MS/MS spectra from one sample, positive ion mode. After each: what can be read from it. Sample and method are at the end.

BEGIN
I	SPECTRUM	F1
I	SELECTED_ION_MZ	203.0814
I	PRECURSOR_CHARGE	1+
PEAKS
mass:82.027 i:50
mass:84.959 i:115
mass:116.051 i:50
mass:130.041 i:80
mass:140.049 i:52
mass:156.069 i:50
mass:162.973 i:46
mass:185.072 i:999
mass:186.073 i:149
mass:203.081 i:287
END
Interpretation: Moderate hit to Vasicinone, C1(O)CCn2c1nc1ccccc1c2=O; C11H10N2O2 as [M+H]+. The formula is firmer than the structure. RT 800 s.

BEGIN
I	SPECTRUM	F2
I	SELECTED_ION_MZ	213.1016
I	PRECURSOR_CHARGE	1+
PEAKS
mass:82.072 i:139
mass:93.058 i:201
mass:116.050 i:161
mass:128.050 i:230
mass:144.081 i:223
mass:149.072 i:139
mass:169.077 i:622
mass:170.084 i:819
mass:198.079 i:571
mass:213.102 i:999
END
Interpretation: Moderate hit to Harmine, COc1ccc2c(c1)[nH]c1c(C)nccc12; C13H12N2O as [M+H]+. The formula is firmer than the structure. RT 820 s.

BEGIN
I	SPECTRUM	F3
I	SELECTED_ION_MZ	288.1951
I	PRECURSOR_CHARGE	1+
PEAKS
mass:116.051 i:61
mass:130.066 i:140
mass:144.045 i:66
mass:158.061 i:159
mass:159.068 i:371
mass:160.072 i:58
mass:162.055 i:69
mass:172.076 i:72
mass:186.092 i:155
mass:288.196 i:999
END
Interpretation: Ion formula C18H26NO2+; adduct and structure open. Likely class: Quinolines and derivatives. (p = 1.00). RT 897 s.

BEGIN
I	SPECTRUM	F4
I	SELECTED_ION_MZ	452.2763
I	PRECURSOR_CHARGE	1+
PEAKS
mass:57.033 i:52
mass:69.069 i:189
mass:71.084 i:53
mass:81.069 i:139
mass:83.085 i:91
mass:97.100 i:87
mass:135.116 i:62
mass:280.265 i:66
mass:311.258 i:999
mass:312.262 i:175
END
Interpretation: Lipid: LPE 16:1 (C21H42NO7P, [M+H]+). RT 903 s.

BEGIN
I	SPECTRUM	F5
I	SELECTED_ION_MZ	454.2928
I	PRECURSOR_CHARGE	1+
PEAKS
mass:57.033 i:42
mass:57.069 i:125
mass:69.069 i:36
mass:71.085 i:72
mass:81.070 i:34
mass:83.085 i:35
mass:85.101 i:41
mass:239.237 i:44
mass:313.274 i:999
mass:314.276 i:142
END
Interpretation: [M+H]+ of LPE 16:0, C21H44NO7P (rule-based lipid annotation). RT 980 s.

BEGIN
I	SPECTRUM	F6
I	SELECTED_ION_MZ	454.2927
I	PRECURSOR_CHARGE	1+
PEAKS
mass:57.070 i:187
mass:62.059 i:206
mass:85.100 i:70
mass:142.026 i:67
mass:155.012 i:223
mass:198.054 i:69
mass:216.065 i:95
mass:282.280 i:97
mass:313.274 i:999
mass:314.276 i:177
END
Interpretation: Lipid: LPE 16:0 (C21H44NO7P, [M+H]+). RT 1000 s.

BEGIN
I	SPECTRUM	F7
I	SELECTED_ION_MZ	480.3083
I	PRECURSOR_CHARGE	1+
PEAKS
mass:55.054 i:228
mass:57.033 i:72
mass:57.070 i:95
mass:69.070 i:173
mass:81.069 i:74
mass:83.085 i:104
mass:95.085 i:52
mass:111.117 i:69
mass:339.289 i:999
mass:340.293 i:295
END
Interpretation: LPE 18:1, C23H46NO7P, [M+H]+; lysophosphatidylethanolamine by its class-specific fragments. RT 1001 s.

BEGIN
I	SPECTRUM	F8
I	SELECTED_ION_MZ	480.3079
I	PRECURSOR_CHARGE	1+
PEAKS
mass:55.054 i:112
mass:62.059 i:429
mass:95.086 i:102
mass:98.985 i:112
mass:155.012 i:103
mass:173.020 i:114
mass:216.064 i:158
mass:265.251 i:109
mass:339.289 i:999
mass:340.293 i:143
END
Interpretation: Lipid: LPE 18:1 (C23H46NO7P, [M+H]+). RT 1021 s.

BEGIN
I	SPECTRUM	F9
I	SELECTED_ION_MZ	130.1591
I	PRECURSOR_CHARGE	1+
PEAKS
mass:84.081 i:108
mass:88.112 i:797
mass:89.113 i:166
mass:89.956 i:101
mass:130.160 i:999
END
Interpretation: Ion formula C8H20N+; adduct and structure open. (p = 1.00). RT 1047 s.

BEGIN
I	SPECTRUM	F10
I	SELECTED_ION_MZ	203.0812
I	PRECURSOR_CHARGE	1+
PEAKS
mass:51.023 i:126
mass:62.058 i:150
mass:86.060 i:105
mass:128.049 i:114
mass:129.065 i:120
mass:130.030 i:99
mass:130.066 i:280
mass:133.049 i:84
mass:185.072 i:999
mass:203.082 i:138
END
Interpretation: Ion formula C11H11N2O2+; adduct and structure open. (p = 1.00). RT 1156 s.

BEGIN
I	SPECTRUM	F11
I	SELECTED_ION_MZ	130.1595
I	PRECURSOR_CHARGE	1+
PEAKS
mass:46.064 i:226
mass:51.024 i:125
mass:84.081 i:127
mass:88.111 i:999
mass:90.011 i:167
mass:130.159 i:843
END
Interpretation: Ion formula C8H20N+; adduct and structure open. (p = 1.00). RT 1221 s.

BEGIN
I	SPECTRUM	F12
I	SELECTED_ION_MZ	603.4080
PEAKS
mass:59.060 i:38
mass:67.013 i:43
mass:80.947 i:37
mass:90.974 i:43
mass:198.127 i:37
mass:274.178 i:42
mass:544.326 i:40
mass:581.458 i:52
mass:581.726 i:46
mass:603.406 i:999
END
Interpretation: Unknown. RT 1251 s.

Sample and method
Source: Pseudomonas aeruginosa
Mass spectrometer: timsTOF Pro
Material: bacterial cell pellet
Strain: isolate MHH17767
Medium: LB medium
Time: grown to OD600 about 2
Extract: methanol
Method: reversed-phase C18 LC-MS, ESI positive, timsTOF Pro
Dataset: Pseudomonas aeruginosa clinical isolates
